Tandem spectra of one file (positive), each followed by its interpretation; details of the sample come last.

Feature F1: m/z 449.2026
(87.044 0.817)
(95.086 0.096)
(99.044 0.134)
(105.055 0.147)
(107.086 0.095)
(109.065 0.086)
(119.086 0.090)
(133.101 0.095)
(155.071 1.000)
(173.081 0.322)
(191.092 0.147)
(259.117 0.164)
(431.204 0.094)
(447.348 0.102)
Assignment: The ion is C20H33O11+. Likely class: Carboxylic acids and derivatives. Estimated probability 1.00. Retention 7.2 min.
Peak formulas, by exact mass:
- 87.044: C4H7O2+
- 95.086: C7H11+
- 99.044: C5H7O2+
- 105.055: C4H9O3+
- 107.086: C8H11+
- 109.065: C7H9O+
- 119.086: C9H11+
- 133.101: C10H13+
- 155.071: C8H11O3+
- 173.081: C8H13O4+
- 191.092: C8H15O5+
- 259.117: C12H19O6+

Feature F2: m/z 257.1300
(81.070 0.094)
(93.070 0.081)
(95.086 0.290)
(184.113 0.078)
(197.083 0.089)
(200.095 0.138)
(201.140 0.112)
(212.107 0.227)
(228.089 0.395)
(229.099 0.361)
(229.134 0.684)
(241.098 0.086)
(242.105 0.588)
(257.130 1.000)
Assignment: The ion is C15H17N2O2+. Estimated probability 1.00. Retention 7.3 min.
Peak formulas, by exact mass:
- 81.070: C6H9+
- 93.070: C7H9+
- 95.086: C7H11+
- 184.113: C13H14N+ (loss of C2H3NO2)
- 197.083: C13H11NO+•
- 200.095: C12H12N2O+•
- 212.107: C14H14NO+ (loss of CH3NO)
- 228.089: C13H12N2O2+•
- 229.134: C14H17N2O+ (loss of CO)
- 241.098: C14H13N2O2+ (loss of CH4)
- 242.105: C14H14N2O2+•
- 257.130: C15H17N2O2+ (precursor)

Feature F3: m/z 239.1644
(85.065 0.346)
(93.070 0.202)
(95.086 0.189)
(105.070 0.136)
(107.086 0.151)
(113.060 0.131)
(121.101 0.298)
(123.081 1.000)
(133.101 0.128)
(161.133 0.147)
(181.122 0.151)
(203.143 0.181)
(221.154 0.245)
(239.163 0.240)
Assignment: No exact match. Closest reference: 7-methylidene-10-oxo-4-propan-2-ylundec-5-enoic acid, C=C(C=CC(CCC(=O)O)C(C)C)CCC(C)=O ([M+H]+ 253.1798), shifted by -14.0157 (-CH2). Formula C14H22O3, [M+H]+. The scaffold is a hypothesis. Retention 7.2 min.
Peak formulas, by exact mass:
- 85.065: C5H9O+
- 93.070: C7H9+
- 95.086: C7H11+
- 105.070: C8H9+
- 107.086: C8H11+
- 113.060: C6H9O2+
- 121.101: C9H13+
- 123.081: C8H11O+
- 133.101: C10H13+
- 161.133: C12H17+ (loss of C2H6O3)
- 181.122: C11H17O2+ (loss of C3H6O)
- 203.143: C14H19O+ (loss of 2 H2O)
- 221.154: C14H21O2+ (loss of H2O)
- 239.163: C14H23O3+ (precursor)

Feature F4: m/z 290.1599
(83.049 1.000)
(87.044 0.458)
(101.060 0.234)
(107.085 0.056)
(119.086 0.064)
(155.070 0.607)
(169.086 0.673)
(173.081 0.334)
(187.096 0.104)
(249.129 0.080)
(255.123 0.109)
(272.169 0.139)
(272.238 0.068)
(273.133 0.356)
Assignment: The ion is C13H24NO6+. Estimated probability 1.00. Retention 8.0 min.
Peak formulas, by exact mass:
- 83.049: C5H7O+
- 87.044: C4H7O2+
- 101.060: C5H9O2+
- 107.085: C8H11+
- 119.086: C9H11+
- 155.070: C8H11O3+
- 169.086: C9H13O3+
- 173.081: C8H13O4+
- 187.096: C9H15O4+
- 255.123: C13H19O5+ (loss of H2O + NH3)
- 273.133: C13H21O6+ (loss of NH3)

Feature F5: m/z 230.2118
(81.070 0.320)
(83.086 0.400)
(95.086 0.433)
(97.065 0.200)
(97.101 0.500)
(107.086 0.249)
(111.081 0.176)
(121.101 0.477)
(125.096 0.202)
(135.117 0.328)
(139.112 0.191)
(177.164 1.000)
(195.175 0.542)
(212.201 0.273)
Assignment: The ion is C13H28NO2+. Likely class: Fatty Acyls. Estimated probability 0.99. Retention 7.5 min.
Peak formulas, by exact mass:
- 81.070: C6H9+
- 83.086: C6H11+
- 95.086: C7H11+
- 97.065: C6H9O+
- 97.101: C7H13+
- 107.086: C8H11+
- 111.081: C7H11O+
- 121.101: C9H13+
- 125.096: C8H13O+
- 135.117: C10H15+ (loss of C3H13NO2)
- 177.164: C13H21+ (loss of 2 H2O + NH3)
- 195.175: C13H23O+ (loss of H2O + NH3)
- 212.201: C13H26NO+ (loss of H2O)

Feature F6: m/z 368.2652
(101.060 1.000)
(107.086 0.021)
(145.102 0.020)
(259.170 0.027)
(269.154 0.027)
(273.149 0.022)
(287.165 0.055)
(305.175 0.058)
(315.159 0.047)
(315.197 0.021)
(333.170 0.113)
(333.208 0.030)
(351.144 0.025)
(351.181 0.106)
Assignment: Ion C17H38NO7+, likely [M+NH4]+ of C17H34O7; structure open. Estimated probability 0.90. Retention 7.2 min.
Peak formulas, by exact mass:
- 101.060: C5H9O2+

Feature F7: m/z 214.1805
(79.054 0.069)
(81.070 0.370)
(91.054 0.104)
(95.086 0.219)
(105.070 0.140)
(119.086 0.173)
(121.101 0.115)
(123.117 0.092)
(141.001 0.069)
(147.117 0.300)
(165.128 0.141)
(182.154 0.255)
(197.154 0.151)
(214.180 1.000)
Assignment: The ion is C12H24NO2+. Estimated probability 1.00. Retention 7.7 min.
Peak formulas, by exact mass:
- 79.054: C6H7+
- 81.070: C6H9+
- 91.054: C7H7+
- 95.086: C7H11+
- 105.070: C8H9+
- 119.086: C9H11+ (loss of C3H13NO2)
- 121.101: C9H13+ (loss of C3H11NO2)
- 123.117: C9H15+ (loss of C3H9NO2)
- 147.117: C11H15+ (loss of CH9NO2)
- 165.128: C11H17O+ (loss of CH7NO)
- 182.154: C11H20NO+ (loss of CH4O)
- 197.154: C12H21O2+ (loss of NH3)
- 214.180: C12H24NO2+ (precursor)

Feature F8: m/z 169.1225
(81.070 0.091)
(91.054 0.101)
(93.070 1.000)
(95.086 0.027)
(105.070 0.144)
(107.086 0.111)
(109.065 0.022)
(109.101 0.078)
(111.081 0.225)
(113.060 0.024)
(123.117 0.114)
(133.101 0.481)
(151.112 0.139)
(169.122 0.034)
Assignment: Ion C10H17O2+, likely [M+H]+ of C10H16O2; structure open. Estimated probability 0.85. Retention 7.9 min.
Peak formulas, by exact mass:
- 81.070: C6H9+ (loss of C4H8O2)
- 91.054: C7H7+ (loss of C3H10O2)
- 93.070: C7H9+ (loss of C3H8O2)
- 105.070: C8H9+ (loss of C2H8O2)
- 107.086: C8H11+ (loss of C2H6O2)
- 109.101: C8H13+ (loss of C2H4O2)
- 111.081: C7H11O+ (loss of C3H6O)
- 123.117: C9H15+ (loss of CH2O2)
- 133.101: C10H13+ (loss of 2 H2O)
- 151.112: C10H15O+ (loss of H2O)
- 169.122: C10H17O2+ (precursor)

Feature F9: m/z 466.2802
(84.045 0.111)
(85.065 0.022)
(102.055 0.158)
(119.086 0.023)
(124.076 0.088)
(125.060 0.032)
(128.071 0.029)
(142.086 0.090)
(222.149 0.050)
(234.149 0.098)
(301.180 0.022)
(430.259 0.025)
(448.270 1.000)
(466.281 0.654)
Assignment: The ion is C25H40NO7+. Estimated probability 1.00. Retention 7.8 min.
Peak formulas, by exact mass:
- 84.045: C4H6NO+
- 102.055: C4H8NO2+
- 124.076: C7H10NO+
- 142.086: C7H12NO2+
- 222.149: C13H20NO2+
- 234.149: C14H20NO2+
- 448.270: C25H38NO6+ (loss of H2O)
- 466.281: C25H40NO7+ (precursor)

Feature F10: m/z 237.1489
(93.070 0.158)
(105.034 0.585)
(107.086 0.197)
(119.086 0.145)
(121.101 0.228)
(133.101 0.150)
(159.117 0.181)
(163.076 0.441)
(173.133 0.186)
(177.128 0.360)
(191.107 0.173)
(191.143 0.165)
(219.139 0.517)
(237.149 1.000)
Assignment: Level 3: related to the [M+H]+ ion of 6-Oxocativic acid, CC1=CC(=O)C2C(C)(C)CCCC2(C)C1CCC(C)CC(=O)O, with -C6H12 (-84.0939 Da). That gives C14H20O3 ([M+H]+). Treat the relationship as a lead only. Retention 7.7 min.
Peak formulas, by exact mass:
- 93.070: C7H9+
- 107.086: C8H11+
- 119.086: C9H11+
- 121.101: C9H13+
- 133.101: C10H13+
- 159.117: C12H15+ (loss of C2H6O3)
- 163.076: C10H11O2+ (loss of C4H10O)
- 173.133: C13H17+ (loss of CH2O2 + H2O)
- 177.128: C12H17O+ (loss of C2H4O2)
- 191.143: C13H19O+ (loss of CH2O2)
- 219.139: C14H19O2+ (loss of H2O)
- 237.149: C14H21O3+ (precursor)

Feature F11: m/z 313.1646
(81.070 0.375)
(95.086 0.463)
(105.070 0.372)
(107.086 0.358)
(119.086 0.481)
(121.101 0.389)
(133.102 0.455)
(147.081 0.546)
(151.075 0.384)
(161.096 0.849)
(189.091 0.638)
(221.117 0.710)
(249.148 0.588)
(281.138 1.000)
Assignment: Ion C16H25O6+, likely [M+H]+ of C16H24O6; structure open. Estimated probability 0.92. Retention 7.6 min.
Peak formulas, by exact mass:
- 81.070: C6H9+
- 95.086: C7H11+
- 105.070: C8H9+
- 107.086: C8H11+
- 119.086: C9H11+
- 121.101: C9H13+
- 133.102: C10H13+
- 147.081: C10H11O+
- 151.075: C9H11O2+
- 161.096: C11H13O+
- 221.117: C13H17O3+ (loss of C3H8O3)
- 249.148: C15H21O3+ (loss of CH2O2 + H2O)
- 281.138: C15H21O5+ (loss of CH4O)

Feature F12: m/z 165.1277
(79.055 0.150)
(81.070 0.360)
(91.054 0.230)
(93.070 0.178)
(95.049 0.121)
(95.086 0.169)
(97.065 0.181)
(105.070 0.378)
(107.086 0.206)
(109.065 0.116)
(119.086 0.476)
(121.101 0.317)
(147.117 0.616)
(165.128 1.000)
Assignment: The ion is C11H17O+. Likely class: Organooxygen compounds. Estimated probability 1.00. Retention 7.7 min.
Peak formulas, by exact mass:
- 79.055: C6H7+ (loss of C5H10O)
- 81.070: C6H9+ (loss of C5H8O)
- 91.054: C7H7+ (loss of C4H10O)
- 93.070: C7H9+ (loss of C4H8O)
- 95.049: C6H7O+ (loss of C5H10)
- 95.086: C7H11+ (loss of C4H6O)
- 97.065: C6H9O+ (loss of C5H8)
- 105.070: C8H9+ (loss of C3H8O)
- 107.086: C8H11+ (loss of C3H6O)
- 109.065: C7H9O+ (loss of C4H8)
- 119.086: C9H11+ (loss of C2H6O)
- 121.101: C9H13+ (loss of C2H4O)
- 147.117: C11H15+ (loss of H2O)
- 165.128: C11H17O+ (precursor)

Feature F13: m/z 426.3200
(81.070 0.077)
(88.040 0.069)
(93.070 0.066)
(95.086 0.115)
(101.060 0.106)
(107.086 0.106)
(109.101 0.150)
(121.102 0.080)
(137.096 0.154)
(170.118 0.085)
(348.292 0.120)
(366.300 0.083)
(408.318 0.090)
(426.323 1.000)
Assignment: The ion is C24H44NO5+. Estimated probability 1.00. Retention 7.8 min.
Peak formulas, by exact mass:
- 81.070: C6H9+
- 88.040: C3H6NO2+
- 93.070: C7H9+
- 95.086: C7H11+
- 101.060: C5H9O2+
- 107.086: C8H11+
- 109.101: C8H13+
- 121.102: C9H13+
- 137.096: C9H13O+
- 170.118: C9H16NO2+
- 366.300: C22H40NO3+ (loss of C2H4O2)
- 426.323: C24H44NO5+ (precursor)

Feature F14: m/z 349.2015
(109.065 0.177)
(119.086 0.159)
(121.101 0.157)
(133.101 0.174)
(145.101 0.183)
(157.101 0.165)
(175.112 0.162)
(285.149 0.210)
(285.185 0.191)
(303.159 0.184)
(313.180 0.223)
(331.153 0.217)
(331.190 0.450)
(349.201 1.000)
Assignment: The ion is C20H29O5+. Estimated probability 1.00. Retention 7.6 min.
Peak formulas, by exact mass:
- 109.065: C7H9O+
- 119.086: C9H11+
- 121.101: C9H13+
- 133.101: C10H13+
- 145.101: C11H13+
- 157.101: C12H13+
- 175.112: C12H15O+
- 285.149: C18H21O3+ (loss of C2H8O2)
- 285.185: C19H25O2+ (loss of CH2O2 + H2O)
- 303.159: C18H23O4+ (loss of C2H6O)
- 313.180: C20H25O3+ (loss of 2 H2O)
- 331.190: C20H27O4+ (loss of H2O)
- 349.201: C20H29O5+ (precursor)

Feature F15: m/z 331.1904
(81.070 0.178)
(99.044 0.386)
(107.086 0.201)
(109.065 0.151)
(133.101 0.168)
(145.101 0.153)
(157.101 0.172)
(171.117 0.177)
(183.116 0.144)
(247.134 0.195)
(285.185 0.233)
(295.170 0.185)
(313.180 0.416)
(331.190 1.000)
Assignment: The ion is C20H27O4+. Estimated probability 0.98. Retention 7.7 min.
Peak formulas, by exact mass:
- 81.070: C6H9+
- 99.044: C5H7O2+
- 107.086: C8H11+
- 109.065: C7H9O+
- 133.101: C10H13+
- 145.101: C11H13+
- 157.101: C12H13+
- 171.117: C13H15+
- 183.116: C14H15+
- 247.134: C15H19O3+ (loss of C5H8O)
- 285.185: C19H25O2+ (loss of CH2O2)
- 295.170: C20H23O2+ (loss of 2 H2O)
- 313.180: C20H25O3+ (loss of H2O)
- 331.190: C20H27O4+ (precursor)

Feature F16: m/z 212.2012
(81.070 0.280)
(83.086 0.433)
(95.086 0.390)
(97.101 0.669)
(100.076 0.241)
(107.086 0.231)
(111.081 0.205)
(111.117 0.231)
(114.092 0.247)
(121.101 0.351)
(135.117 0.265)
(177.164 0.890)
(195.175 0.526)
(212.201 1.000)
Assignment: The ion is C13H26NO+. Estimated probability 0.99. Retention 7.6 min.
Peak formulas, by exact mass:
- 81.070: C6H9+
- 83.086: C6H11+
- 95.086: C7H11+
- 97.101: C7H13+
- 100.076: C5H10NO+
- 107.086: C8H11+
- 111.081: C7H11O+
- 111.117: C8H15+
- 114.092: C6H12NO+ (loss of C7H14)
- 135.117: C10H15+ (loss of C3H11NO)
- 177.164: C13H21+ (loss of H2O + NH3)
- 195.175: C13H23O+ (loss of NH3)
- 212.201: C13H26NO+ (precursor)

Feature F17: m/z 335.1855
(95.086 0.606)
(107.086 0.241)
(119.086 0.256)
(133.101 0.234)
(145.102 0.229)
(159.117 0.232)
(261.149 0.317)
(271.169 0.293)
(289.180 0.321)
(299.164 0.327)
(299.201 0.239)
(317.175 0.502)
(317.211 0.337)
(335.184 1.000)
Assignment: The ion is C19H27O5+. Estimated probability 1.00. Retention 7.7 min.
Peak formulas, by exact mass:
- 95.086: C7H11+
- 107.086: C8H11+
- 119.086: C9H11+
- 133.101: C10H13+
- 145.102: C11H13+
- 159.117: C12H15+
- 261.149: C16H21O3+ (loss of C3H6O2)
- 271.169: C18H23O2+ (loss of CH2O2 + H2O)
- 289.180: C18H25O3+ (loss of CH2O2)
- 299.164: C19H23O3+ (loss of 2 H2O)
- 317.175: C19H25O4+ (loss of H2O)
- 335.184: C19H27O5+ (precursor)

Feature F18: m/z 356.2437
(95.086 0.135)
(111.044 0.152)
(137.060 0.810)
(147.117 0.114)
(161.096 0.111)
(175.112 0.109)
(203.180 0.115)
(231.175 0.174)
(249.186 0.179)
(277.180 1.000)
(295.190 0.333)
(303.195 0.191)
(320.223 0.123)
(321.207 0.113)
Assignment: The ion is C19H34NO5+. Estimated probability 0.93. Retention 8.0 min.
Peak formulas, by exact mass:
- 95.086: C7H11+
- 111.044: C6H7O2+
- 137.060: C8H9O2+
- 147.117: C11H15+
- 161.096: C11H13O+
- 175.112: C12H15O+
- 203.180: C15H23+
- 231.175: C16H23O+
- 249.186: C16H25O2+
- 277.180: C17H25O3+ (loss of C2H9NO2)
- 295.190: C17H27O4+ (loss of C2H7NO)
- 320.223: C19H30NO3+ (loss of 2 H2O)
- 321.207: C19H29O4+ (loss of H2O + NH3)

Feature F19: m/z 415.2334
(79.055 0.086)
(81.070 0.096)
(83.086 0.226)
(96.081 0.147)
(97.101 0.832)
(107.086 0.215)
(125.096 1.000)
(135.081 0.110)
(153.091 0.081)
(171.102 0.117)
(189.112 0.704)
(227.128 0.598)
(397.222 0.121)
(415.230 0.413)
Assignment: The ion is C21H35O8+. Estimated probability 0.94. Retention 8.0 min.
Peak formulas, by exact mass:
- 79.055: C6H7+
- 81.070: C6H9+
- 83.086: C6H11+
- 97.101: C7H13+
- 107.086: C8H11+
- 125.096: C8H13O+
- 135.081: C9H11O+
- 153.091: C9H13O2+
- 171.102: C9H15O3+
- 189.112: C9H17O4+
- 227.128: C12H19O4+
- 397.222: C21H33O7+ (loss of H2O)
- 415.230: C21H35O8+ (precursor)

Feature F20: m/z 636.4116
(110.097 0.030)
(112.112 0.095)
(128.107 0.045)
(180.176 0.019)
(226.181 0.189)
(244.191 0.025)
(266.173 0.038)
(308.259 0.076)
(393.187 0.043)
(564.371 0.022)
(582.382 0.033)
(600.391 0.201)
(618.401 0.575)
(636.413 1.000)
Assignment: Tentative composition C35H58NO9+. Estimated probability 0.75. Retention 7.3 min.
Peak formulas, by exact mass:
- 110.097: C7H12N+
- 112.112: C7H14N+
- 128.107: C7H14NO+
- 226.181: C13H24NO2+
- 244.191: C13H26NO3+
- 308.259: C19H34NO2+
- 600.391: C35H54NO7+ (loss of 2 H2O)
- 618.401: C35H56NO8+ (loss of H2O)
- 636.413: C35H58NO9+ (precursor)

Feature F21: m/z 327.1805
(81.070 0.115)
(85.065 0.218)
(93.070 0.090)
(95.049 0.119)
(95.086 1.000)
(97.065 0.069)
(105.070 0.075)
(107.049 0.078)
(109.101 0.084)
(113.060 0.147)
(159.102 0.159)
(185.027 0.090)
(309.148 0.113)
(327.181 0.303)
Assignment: The ion is C17H27O6+. Estimated probability 0.94. Retention 7.9 min.
Peak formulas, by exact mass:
- 81.070: C6H9+
- 85.065: C5H9O+
- 93.070: C7H9+
- 95.049: C6H7O+
- 95.086: C7H11+
- 97.065: C6H9O+
- 105.070: C8H9+
- 107.049: C7H7O+
- 109.101: C8H13+
- 113.060: C6H9O2+
- 159.102: C8H15O3+
- 327.181: C17H27O6+ (precursor)

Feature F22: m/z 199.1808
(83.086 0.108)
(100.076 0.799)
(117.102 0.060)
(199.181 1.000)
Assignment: Ion C11H23N2O+, likely [M+H]+ of C11H22N2O; structure open. Estimated probability 0.93. Retention 7.5 min.
Structure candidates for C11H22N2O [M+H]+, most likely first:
- O=CNCCCCNC1CCCCC1 (in silico) (7%)
- N-[3-(cyclohexylamino)propyl]acetamide, CC(=O)NCCCNC1CCCCC1 (in silico) (3%)
- something else (90%)
Peak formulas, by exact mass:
- 83.086: C6H11+
- 100.076: C5H10NO+ (loss of C6H13N)
- 117.102: C5H13N2O+ (loss of C6H10)
- 199.181: C11H23N2O+ (precursor)

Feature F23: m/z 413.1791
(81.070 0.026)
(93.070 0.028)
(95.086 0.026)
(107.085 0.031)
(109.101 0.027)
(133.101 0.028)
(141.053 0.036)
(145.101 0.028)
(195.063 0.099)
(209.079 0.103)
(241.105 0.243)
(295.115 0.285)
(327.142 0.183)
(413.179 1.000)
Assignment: Ion C18H30NaO9+, likely [M+Na]+ of C18H30O9; structure open. Estimated probability 0.98. Retention 7.6 min.
Peak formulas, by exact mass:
- 81.070: C6H9+
- 93.070: C7H9+
- 95.086: C7H11+
- 107.085: C8H11+
- 109.101: C8H13+
- 133.101: C10H13+
- 141.053: C5H10NaO3+
- 145.101: C11H13+
- 195.063: C8H12NaO4+
- 209.079: C9H14NaO4+
- 241.105: C10H18NaO5+
- 295.115: C13H20NaO6+
- 327.142: C14H24NaO7+ (loss of C4H6O2)
- 413.179: C18H30NaO9+ (precursor)

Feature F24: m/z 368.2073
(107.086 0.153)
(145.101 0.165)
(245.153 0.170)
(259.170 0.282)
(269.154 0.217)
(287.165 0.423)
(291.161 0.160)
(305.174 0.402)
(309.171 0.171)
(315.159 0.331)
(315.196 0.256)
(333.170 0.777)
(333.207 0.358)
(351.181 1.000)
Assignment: Ion C19H30NO6+, likely [M+NH4]+ of C19H26O6; structure open. Estimated probability 0.94. Retention 7.6 min.
Peak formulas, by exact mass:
- 107.086: C8H11+
- 145.101: C11H13+
- 245.153: C16H21O2+
- 259.170: C17H23O2+
- 269.154: C18H21O2+ (loss of CH9NO4)
- 287.165: C18H23O3+ (loss of CH7NO3)
- 305.174: C18H25O4+ (loss of CH5NO2)
- 309.171: C17H25O5+ (loss of C2H5NO)
- 315.159: C19H23O4+ (loss of 2 H2O + NH3)
- 333.170: C19H25O5+ (loss of H2O + NH3)
- 351.181: C19H27O6+ (loss of NH3)

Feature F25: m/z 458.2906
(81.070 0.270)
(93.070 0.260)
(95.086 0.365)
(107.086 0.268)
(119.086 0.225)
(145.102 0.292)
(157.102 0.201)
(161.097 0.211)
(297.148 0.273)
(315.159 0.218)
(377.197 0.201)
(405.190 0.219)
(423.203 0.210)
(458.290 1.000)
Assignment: The ion is C27H40NO5+. Estimated probability 0.95. Retention 7.2 min.
Peak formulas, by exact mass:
- 81.070: C6H9+
- 93.070: C7H9+
- 95.086: C7H11+
- 107.086: C8H11+
- 119.086: C9H11+
- 145.102: C11H13+
- 157.102: C12H13+
- 161.097: C11H13O+
- 297.148: C19H21O3+
- 315.159: C19H23O4+
- 458.290: C27H40NO5+ (precursor)

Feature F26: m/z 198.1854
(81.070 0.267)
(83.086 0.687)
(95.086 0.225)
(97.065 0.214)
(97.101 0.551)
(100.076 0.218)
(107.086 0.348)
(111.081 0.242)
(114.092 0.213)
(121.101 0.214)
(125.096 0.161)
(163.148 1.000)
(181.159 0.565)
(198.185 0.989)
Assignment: The ion is C12H24NO+. Estimated probability 1.00. Retention 7.4 min.
Peak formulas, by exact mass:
- 81.070: C6H9+
- 83.086: C6H11+
- 95.086: C7H11+
- 97.065: C6H9O+
- 97.101: C7H13+
- 100.076: C5H10NO+ (loss of C7H14)
- 107.086: C8H11+ (loss of C4H13NO)
- 111.081: C7H11O+ (loss of C5H13N)
- 114.092: C6H12NO+ (loss of C6H12)
- 121.101: C9H13+ (loss of C3H11NO)
- 125.096: C8H13O+ (loss of C4H11N)
- 163.148: C12H19+ (loss of H2O + NH3)
- 181.159: C12H21O+ (loss of NH3)
- 198.185: C12H24NO+ (precursor)

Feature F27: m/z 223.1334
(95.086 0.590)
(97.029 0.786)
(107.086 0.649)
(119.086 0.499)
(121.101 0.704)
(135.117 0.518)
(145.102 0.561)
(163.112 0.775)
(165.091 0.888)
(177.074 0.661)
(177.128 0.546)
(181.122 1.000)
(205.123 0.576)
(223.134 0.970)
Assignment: The ion is C13H19O3+. Estimated probability 1.00. Retention 7.7 min.
Peak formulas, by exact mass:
- 95.086: C7H11+
- 97.029: C5H5O2+
- 107.086: C8H11+
- 119.086: C9H11+
- 121.101: C9H13+
- 135.117: C10H15+ (loss of C3H4O3)
- 145.102: C11H13+ (loss of C2H6O3)
- 163.112: C11H15O+ (loss of C2H4O2)
- 165.091: C10H13O2+ (loss of C3H6O)
- 177.128: C12H17O+ (loss of CH2O2)
- 181.122: C11H17O2+ (loss of C2H2O)
- 205.123: C13H17O2+ (loss of H2O)
- 223.134: C13H19O3+ (precursor)

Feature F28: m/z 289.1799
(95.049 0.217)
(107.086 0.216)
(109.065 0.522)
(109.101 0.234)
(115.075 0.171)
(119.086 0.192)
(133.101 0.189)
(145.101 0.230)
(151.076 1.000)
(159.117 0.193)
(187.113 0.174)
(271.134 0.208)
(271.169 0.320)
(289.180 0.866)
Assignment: The ion is C18H25O3+. Estimated probability 1.00. Retention 7.9 min.
Peak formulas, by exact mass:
- 95.049: C6H7O+
- 107.086: C8H11+
- 109.065: C7H9O+
- 109.101: C8H13+
- 115.075: C6H11O2+
- 119.086: C9H11+
- 133.101: C10H13+
- 145.101: C11H13+
- 151.076: C9H11O2+
- 159.117: C12H15+
- 187.113: C13H15O+
- 271.169: C18H23O2+ (loss of H2O)
- 289.180: C18H25O3+ (precursor)

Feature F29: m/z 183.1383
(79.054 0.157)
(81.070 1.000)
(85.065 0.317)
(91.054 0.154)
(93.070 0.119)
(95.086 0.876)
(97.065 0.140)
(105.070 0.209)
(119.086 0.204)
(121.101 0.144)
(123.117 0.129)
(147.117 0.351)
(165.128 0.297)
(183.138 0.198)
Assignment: The ion is C11H19O2+. Estimated probability 1.00. Retention 7.7 min.
Peak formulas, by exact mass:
- 79.054: C6H7+
- 81.070: C6H9+
- 85.065: C5H9O+ (loss of C6H10O)
- 91.054: C7H7+ (loss of C4H12O2)
- 93.070: C7H9+ (loss of C4H10O2)
- 95.086: C7H11+ (loss of C4H8O2)
- 97.065: C6H9O+ (loss of C5H10O)
- 105.070: C8H9+ (loss of C3H10O2)
- 119.086: C9H11+ (loss of C2H8O2)
- 121.101: C9H13+ (loss of C2H6O2)
- 123.117: C9H15+ (loss of C2H4O2)
- 147.117: C11H15+ (loss of 2 H2O)
- 165.128: C11H17O+ (loss of H2O)
- 183.138: C11H19O2+ (precursor)

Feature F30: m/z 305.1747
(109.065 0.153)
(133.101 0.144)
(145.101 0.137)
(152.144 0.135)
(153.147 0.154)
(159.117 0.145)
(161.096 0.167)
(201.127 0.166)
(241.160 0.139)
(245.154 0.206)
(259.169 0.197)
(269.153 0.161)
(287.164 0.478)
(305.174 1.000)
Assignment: The ion is C18H25O4+. Estimated probability 1.00. Retention 7.4 min.
Peak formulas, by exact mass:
- 109.065: C7H9O+
- 133.101: C10H13+
- 145.101: C11H13+
- 159.117: C12H15+
- 161.096: C11H13O+
- 201.127: C14H17O+
- 241.160: C17H21O+ (loss of CH2O2 + H2O)
- 245.154: C16H21O2+ (loss of C2H4O2)
- 259.169: C17H23O2+ (loss of CH2O2)
- 269.153: C18H21O2+ (loss of 2 H2O)
- 287.164: C18H23O3+ (loss of H2O)
- 305.174: C18H25O4+ (precursor)

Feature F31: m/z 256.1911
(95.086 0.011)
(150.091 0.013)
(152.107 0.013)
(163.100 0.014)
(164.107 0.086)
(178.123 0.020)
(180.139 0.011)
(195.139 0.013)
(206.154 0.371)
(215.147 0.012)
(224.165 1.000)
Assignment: Ion C14H26NO3+, likely [M+H]+ of C14H25NO3; structure open. Estimated probability 0.96. Retention 8.0 min.
Peak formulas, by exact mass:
- 206.154: C13H20NO+ (loss of CH6O2)
- 224.165: C13H22NO2+ (loss of CH4O)

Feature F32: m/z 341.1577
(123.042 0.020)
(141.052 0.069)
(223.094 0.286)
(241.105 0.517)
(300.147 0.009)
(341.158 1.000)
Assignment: Ion C15H26NaO7+, likely [M+Na]+ of C15H26O7; structure open. Estimated probability 0.97. Retention 7.3 min.
Peak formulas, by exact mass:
- 141.052: C5H10NaO3+
- 223.094: C10H16NaO4+
- 241.105: C10H18NaO5+
- 341.158: C15H26NaO7+ (precursor)

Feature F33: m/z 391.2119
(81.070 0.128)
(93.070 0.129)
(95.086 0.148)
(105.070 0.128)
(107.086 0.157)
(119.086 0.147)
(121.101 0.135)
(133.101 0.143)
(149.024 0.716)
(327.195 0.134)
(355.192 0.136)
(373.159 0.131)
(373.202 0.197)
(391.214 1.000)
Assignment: The ion is C22H31O6+. Estimated probability 1.00. Retention 7.7 min.
Peak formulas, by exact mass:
- 81.070: C6H9+
- 93.070: C7H9+
- 95.086: C7H11+
- 105.070: C8H9+
- 107.086: C8H11+
- 119.086: C9H11+
- 121.101: C9H13+
- 133.101: C10H13+
- 149.024: C8H5O3+
- 355.192: C22H27O4+ (loss of 2 H2O)
- 373.202: C22H29O5+ (loss of H2O)
- 391.214: C22H31O6+ (precursor)

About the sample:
Source given for the study: environmental samples
Instrument: Q Exactive
Study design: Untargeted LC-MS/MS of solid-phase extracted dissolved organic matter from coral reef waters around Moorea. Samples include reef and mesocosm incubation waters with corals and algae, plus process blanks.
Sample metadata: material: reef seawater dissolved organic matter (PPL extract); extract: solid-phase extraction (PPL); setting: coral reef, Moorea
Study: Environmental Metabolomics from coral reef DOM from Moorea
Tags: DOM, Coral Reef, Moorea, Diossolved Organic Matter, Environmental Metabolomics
